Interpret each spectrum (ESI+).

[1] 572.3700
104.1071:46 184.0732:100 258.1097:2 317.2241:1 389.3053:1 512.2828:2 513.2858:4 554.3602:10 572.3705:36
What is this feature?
[M+H]+ of LPC 22:4, C30H54NO7P (rule-based lipid annotation). The chain is known only by its carbons and double bonds. Elutes at 21.4 min.
Peak assignments: 104.1071 = C5H14NO+ | 184.0732 = C5H15NO4P+ | 554.3602 = C30H53NO6P+ | 572.3705 = C30H55NO7P+ precursor

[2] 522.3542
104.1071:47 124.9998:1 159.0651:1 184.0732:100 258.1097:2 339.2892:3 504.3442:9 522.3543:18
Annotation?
lysophosphatidylcholine; LPC 18:1; C26H52NO7P; [M+H]+. Double-bond position and branching are not determined. Elutes at 21.6 min.
Peak assignments: 104.1071 = C5H14NO+ | 184.0732 = C5H15NO4P+ | 504.3442 = C26H51NO6P+ | 522.3543 = C26H53NO7P+ precursor

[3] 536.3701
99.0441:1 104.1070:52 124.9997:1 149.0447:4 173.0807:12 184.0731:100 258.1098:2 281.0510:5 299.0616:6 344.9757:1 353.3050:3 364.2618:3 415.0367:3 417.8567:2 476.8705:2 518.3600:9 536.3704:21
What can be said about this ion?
[M+H]+ of LPC 19:1, C27H54NO7P (rule-based lipid annotation). Elutes at 22.0 min.
Peak assignments: 104.1070 = C5H14NO+ | 173.0807 = C8H13O4+ | 184.0731 = C5H15NO4P+ | 518.3600 = C27H53NO6P+ | 536.3704 = C27H55NO7P+ precursor

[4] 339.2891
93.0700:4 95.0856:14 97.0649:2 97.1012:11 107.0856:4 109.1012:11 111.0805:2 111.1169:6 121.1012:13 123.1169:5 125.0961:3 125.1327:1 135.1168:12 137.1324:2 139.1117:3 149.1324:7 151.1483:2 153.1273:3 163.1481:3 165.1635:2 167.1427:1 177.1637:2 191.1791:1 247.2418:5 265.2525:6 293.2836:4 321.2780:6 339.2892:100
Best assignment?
Ion formula C21H39O3+; adduct and structure open. Elutes at 19.4 min.
Peak assignments: 93.0700 = C7H9+ | 95.0856 = C7H11+ | 97.0649 = C6H9O+ | 97.1012 = C7H13+ | 107.0856 = C8H11+ | 109.1012 = C8H13+ | 111.0805 = C7H11O+ | 111.1169 = C8H15+ | 121.1012 = C9H13+ | 123.1169 = C9H15+ | 125.0961 = C8H13O+ | 125.1327 = C9H17+ | 135.1168 = C10H15+ | 137.1324 = C10H17+ | 139.1117 = C9H15O+ | 149.1324 = C11H17+ | 151.1483 = C11H19+ | 153.1273 = C10H17O+ | 163.1481 = C12H19+ | 165.1635 = C12H21+ | 167.1427 = C11H19O+ | 177.1637 = C13H21+ | 191.1791 = C14H23+ | 247.2418 = C18H31+ | 265.2525 = C18H33O+ | 293.2836 = C20H37O+ | 321.2780 = C21H37O2+ | 339.2892 = C21H39O3+ precursor

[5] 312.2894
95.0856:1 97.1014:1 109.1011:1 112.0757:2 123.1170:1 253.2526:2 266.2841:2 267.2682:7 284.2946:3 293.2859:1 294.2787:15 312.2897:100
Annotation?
C19H38NO2+; most likely C19H37NO2 as [M+H]+. No structure assigned. Elutes at 21.7 min.
Peak assignments: 95.0856 = C7H11+ | 109.1011 = C8H13+ | 112.0757 = C6H10NO+ | 123.1170 = C9H15+ | 253.2526 = C17H33O+ | 266.2841 = C18H36N+ | 267.2682 = C18H35O+ | 284.2946 = C18H38NO+ | 294.2787 = C19H36NO+ | 312.2897 = C19H38NO2+ precursor

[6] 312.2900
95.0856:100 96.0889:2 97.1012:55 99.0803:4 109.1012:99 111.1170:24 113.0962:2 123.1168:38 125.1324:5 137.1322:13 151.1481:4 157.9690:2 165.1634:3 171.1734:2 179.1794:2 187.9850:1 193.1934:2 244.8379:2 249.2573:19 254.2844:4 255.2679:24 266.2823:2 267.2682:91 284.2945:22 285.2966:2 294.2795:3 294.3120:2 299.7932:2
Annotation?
C19H38NO2+; most likely C19H37NO2 as [M+H]+. No structure assigned. Elutes at 24.7 min.
Candidates for C19H37NO2 [M+H]+, with the chance of each: CCCCCCCCCCCCCCCC(=O)CCNC=O (in silico) 15% | N-formyloctadecanamide, CCCCCCCCCCCCCCCCCC(=O)NC=O 3% | none of these 82%
Peak assignments: 95.0856 = C7H11+ | 97.1012 = C7H13+ | 109.1012 = C8H13+ | 111.1170 = C8H15+ | 123.1168 = C9H15+ | 125.1324 = C9H17+ | 137.1322 = C10H17+ | 151.1481 = C11H19+ | 249.2573 = C18H33+ | 255.2679 = C17H35O+ | 267.2682 = C18H35O+ | 284.2945 = C18H38NO+

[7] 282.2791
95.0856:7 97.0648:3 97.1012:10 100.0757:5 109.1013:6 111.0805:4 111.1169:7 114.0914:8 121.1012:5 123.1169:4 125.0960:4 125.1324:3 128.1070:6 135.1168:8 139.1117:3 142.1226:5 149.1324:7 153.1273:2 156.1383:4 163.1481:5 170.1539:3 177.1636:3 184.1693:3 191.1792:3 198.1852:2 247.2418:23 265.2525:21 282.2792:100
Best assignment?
Lipid FA 18:1 amide (C18H35NO, [M+H]+), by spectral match. The chain is known only by its carbons and double bonds. Belongs to fatty acid amide. Elutes at 24.4 min.
Peak assignments: 95.0856 = C7H11+ | 97.0648 = C6H9O+ | 97.1012 = C7H13+ | 100.0757 = C5H10NO+ | 109.1013 = C8H13+ | 111.0805 = C7H11O+ | 111.1169 = C8H15+ | 114.0914 = C6H12NO+ | 121.1012 = C9H13+ | 123.1169 = C9H15+ | 125.0960 = C8H13O+ | 125.1324 = C9H17+ | 128.1070 = C7H14NO+ | 135.1168 = C10H15+ | 139.1117 = C9H15O+ | 142.1226 = C8H16NO+ | 149.1324 = C11H17+ | 153.1273 = C10H17O+ | 156.1383 = C9H18NO+ | 170.1539 = C10H20NO+ | 184.1693 = C11H22NO+ | 198.1852 = C12H24NO+ | 247.2418 = C18H31+ | 265.2525 = C18H33O+ | 282.2792 = C18H36NO+ precursor

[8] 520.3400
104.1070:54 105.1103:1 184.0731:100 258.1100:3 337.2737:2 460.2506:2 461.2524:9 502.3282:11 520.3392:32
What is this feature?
[M+H]+ of LPC 18:2, C26H50NO7P (rule-based lipid annotation). Elutes at 21.5 min.
Peak assignments: 104.1070 = C5H14NO+ | 184.0731 = C5H15NO4P+ | 502.3282 = C26H49NO6P+ | 520.3392 = C26H51NO7P+ precursor

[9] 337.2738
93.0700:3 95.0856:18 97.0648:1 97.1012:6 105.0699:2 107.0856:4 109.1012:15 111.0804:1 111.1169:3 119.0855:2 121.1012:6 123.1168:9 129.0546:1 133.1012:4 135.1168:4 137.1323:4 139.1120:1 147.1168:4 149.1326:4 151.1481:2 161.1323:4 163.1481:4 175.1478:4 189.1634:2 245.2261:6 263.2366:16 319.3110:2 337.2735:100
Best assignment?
Ion formula C21H37O3+; adduct and structure open. Elutes at 21.8 min.
Peak assignments: 93.0700 = C7H9+ | 95.0856 = C7H11+ | 97.0648 = C6H9O+ | 97.1012 = C7H13+ | 105.0699 = C8H9+ | 107.0856 = C8H11+ | 109.1012 = C8H13+ | 111.0804 = C7H11O+ | 111.1169 = C8H15+ | 119.0855 = C9H11+ | 121.1012 = C9H13+ | 123.1168 = C9H15+ | 129.0546 = C6H9O3+ | 133.1012 = C10H13+ | 135.1168 = C10H15+ | 137.1323 = C10H17+ | 139.1120 = C9H15O+ | 147.1168 = C11H15+ | 149.1326 = C11H17+ | 151.1481 = C11H19+ | 161.1323 = C12H17+ | 163.1481 = C12H19+ | 175.1478 = C13H19+ | 189.1634 = C14H21+ | 245.2261 = C18H29+ | 263.2366 = C18H31O+ | 337.2735 = C21H37O3+ precursor

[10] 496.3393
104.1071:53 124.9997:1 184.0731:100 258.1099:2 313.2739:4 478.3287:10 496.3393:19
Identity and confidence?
[M+H]+ of LPC 16:0, C24H50NO7P (rule-based lipid annotation). Branching and the place of the chain on the backbone are not determined. Elutes at 21.8 min.
Peak assignments: 104.1071 = C5H14NO+ | 184.0731 = C5H15NO4P+ | 478.3287 = C24H49NO6P+ | 496.3393 = C24H51NO7P+ precursor

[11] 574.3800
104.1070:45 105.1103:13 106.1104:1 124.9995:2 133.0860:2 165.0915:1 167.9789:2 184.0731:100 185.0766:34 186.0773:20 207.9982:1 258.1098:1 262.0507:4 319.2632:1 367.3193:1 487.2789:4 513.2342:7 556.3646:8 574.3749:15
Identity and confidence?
C30H57NO7P+; most likely C30H56NO7P as [M+H]+. No structure assigned. Elutes at 20.2 min.
Peak assignments: 104.1070 = C5H14NO+ | 184.0731 = C5H15NO4P+ | 487.2789 = C25H44O7P+

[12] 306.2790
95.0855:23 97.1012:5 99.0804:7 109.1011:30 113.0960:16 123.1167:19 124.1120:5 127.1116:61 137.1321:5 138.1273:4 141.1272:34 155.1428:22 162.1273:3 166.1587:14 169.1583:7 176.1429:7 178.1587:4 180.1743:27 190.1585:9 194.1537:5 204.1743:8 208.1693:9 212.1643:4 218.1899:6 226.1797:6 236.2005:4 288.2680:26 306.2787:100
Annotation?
Ion formula C20H36NO+; adduct and structure open. Elutes at 21.1 min.
Peak assignments: 95.0855 = C7H11+ | 97.1012 = C7H13+ | 99.0804 = C6H11O+ | 109.1011 = C8H13+ | 113.0960 = C7H13O+ | 123.1167 = C9H15+ | 124.1120 = C8H14N+ | 127.1116 = C8H15O+ | 137.1321 = C10H17+ | 138.1273 = C9H16N+ | 141.1272 = C9H17O+ | 155.1428 = C10H19O+ | 162.1273 = C11H16N+ | 166.1587 = C11H20N+ | 169.1583 = C11H21O+ | 176.1429 = C12H18N+ | 178.1587 = C12H20N+ | 180.1743 = C12H22N+ | 190.1585 = C13H20N+ | 194.1537 = C12H20NO+ | 204.1743 = C14H22N+ | 208.1693 = C13H22NO+ | 218.1899 = C15H24N+ | 236.2005 = C15H26NO+ | 288.2680 = C20H34N+ | 306.2787 = C20H36NO+ precursor

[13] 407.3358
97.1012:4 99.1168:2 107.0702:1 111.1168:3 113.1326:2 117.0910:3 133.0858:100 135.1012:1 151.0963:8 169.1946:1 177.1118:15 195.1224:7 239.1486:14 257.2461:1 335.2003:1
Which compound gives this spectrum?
Tentative: Laureth-5 (C22H46O6, [M+H]+), CCCCCCCCCCCCOCCOCCOCCOCCOCCO, or a close isomer. Branching and double-bond position are not determined by this spectrum. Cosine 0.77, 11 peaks. Elutes at 19.1 min.
Peak assignments: 97.1012 = C7H13+ | 99.1168 = C7H15+ | 111.1168 = C8H15+ | 113.1326 = C8H17+ | 117.0910 = C6H13O2+ | 151.0963 = C6H15O4+ | 169.1946 = C12H25+ | 195.1224 = C8H19O5+ | 239.1486 = C10H23O6+

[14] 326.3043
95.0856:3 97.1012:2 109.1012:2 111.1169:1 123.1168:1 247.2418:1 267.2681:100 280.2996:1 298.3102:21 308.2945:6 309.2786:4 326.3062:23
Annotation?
C20H40NO2+; most likely C20H39NO2 as [M+H]+. No structure assigned. Elutes at 23.9 min.
Candidates for C20H39NO2 [M+H]+, with the chance of each: N-(2-oxoethyl)octadecanamide, CCCCCCCCCCCCCCCCCC(=O)NCC=O 26% | none of these 74%
Peak assignments: 267.2681 = C18H35O+ | 298.3102 = C19H40NO+ | 308.2945 = C20H38NO+ | 326.3062 = C20H40NO2+ precursor

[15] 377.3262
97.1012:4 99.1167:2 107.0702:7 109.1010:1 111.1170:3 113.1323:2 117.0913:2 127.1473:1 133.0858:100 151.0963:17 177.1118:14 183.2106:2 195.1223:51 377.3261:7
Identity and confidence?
C21H45O5+; most likely C21H44O5 as [M+H]+. No structure assigned. Likely class: Organooxygen compounds. Elutes at 21.1 min.
Candidates for C21H44O5 [M+H]+, with the chance of each: 2-[2-[2-(2-tridecoxyethoxy)ethoxy]ethoxy]ethanol, CCCCCCCCCCCCCOCCOCCOCCOCCO 30% | 2-[2-[2-[2-(11-methyldodecoxy)ethoxy]ethoxy]ethoxy]ethanol, CC(C)CCCCCCCCCCOCCOCCOCCOCCO 6% | none of these 64%
Peak assignments: 107.0702 = C4H11O3+ | 151.0963 = C6H15O4+ | 195.1223 = C8H19O5+ | 377.3261 = C21H45O5+ precursor

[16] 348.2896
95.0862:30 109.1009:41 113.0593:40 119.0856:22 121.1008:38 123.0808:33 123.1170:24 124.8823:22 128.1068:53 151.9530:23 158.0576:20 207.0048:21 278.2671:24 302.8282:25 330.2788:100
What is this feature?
Ion formula C22H38NO2+; adduct and structure open. Elutes at 24.4 min.
Peak assignments: 95.0862 = C7H11+ | 109.1009 = C8H13+ | 113.0593 = C6H9O2+ | 119.0856 = C9H11+ | 121.1008 = C9H13+ | 123.0808 = C8H11O+ | 123.1170 = C9H15+ | 128.1068 = C7H14NO+ | 330.2788 = C22H36NO+

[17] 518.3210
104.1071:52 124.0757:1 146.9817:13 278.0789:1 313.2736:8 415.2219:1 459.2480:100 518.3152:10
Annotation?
Lipid LPC 16:0 (C24H50NO7P, [M+Na]+); chains and positions are not fixed. Elutes at 22.6 min.
Peak assignments: 104.1071 = C5H14NO+ | 146.9817 = C2H5NaO4P+ | 313.2736 = C19H37O3+ | 459.2480 = C21H41NaO7P+ | 518.3152 = C24H50NNaO7P+ precursor

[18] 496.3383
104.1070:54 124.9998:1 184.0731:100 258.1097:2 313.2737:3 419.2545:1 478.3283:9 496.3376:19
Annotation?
LPC 16:0, C24H50NO7P, [M+H]+; lysophosphatidylcholine by its class-specific fragments. The spectrum gives chain length, not branching or attachment site. Elutes at 23.8 min.
Peak assignments: 104.1070 = C5H14NO+ | 184.0731 = C5H15NO4P+ | 478.3283 = C24H49NO6P+ | 496.3376 = C24H51NO7P+ precursor

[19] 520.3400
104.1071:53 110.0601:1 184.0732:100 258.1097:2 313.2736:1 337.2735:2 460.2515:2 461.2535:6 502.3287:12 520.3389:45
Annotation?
[M+H]+ of LPC 18:2, C26H50NO7P (rule-based lipid annotation). The chain is known only by its carbons and double bonds. Elutes at 19.3 min.
Peak assignments: 104.1071 = C5H14NO+ | 184.0732 = C5H15NO4P+ | 502.3287 = C26H49NO6P+ | 520.3389 = C26H51NO7P+ precursor

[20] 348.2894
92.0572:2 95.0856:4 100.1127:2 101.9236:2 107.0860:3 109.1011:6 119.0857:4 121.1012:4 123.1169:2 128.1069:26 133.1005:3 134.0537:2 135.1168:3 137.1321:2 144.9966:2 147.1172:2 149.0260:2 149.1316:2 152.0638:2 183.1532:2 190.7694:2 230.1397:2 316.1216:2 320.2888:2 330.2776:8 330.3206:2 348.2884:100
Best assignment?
Ion formula C22H38NO2+; adduct and structure open. Elutes at 23.3 min.
Peak assignments: 95.0856 = C7H11+ | 100.1127 = C6H14N+ | 107.0860 = C8H11+ | 109.1011 = C8H13+ | 119.0857 = C9H11+ | 121.1012 = C9H13+ | 123.1169 = C9H15+ | 128.1069 = C7H14NO+ | 133.1005 = C10H13+ | 135.1168 = C10H15+ | 137.1321 = C10H17+ | 147.1172 = C11H15+ | 149.1316 = C11H17+ | 330.2776 = C22H36NO+ | 348.2884 = C22H38NO2+ precursor

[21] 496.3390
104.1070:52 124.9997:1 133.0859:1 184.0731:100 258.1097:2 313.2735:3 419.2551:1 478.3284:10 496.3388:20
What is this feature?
Lipid: LPC 16:0 (C24H50NO7P, [M+H]+). Elutes at 22.8 min.
Peak assignments: 104.1070 = C5H14NO+ | 184.0731 = C5H15NO4P+ | 478.3284 = C24H49NO6P+ | 496.3388 = C24H51NO7P+ precursor

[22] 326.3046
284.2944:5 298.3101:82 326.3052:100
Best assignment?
Ion formula C20H40NO2+; adduct and structure open. Elutes at 19.1 min.
Peak assignments: 284.2944 = C18H38NO+ | 298.3101 = C19H40NO+ | 326.3052 = C20H40NO2+ precursor

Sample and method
Species: Mus musculus; MERS coronavirus
Mass spectrometer: LTQ Orbitrap Velos
Run details: strain: C57BL/6J-hDPP4; treatment: icMERS-CoV MA1 infection, 5x10^6 pfu; time: day 4; method: lipidomics LC-MS/MS positive mode, LTQ Orbitrap Velos, HSS T3; material: lung; dose: 5x10^6 pfu
Dataset: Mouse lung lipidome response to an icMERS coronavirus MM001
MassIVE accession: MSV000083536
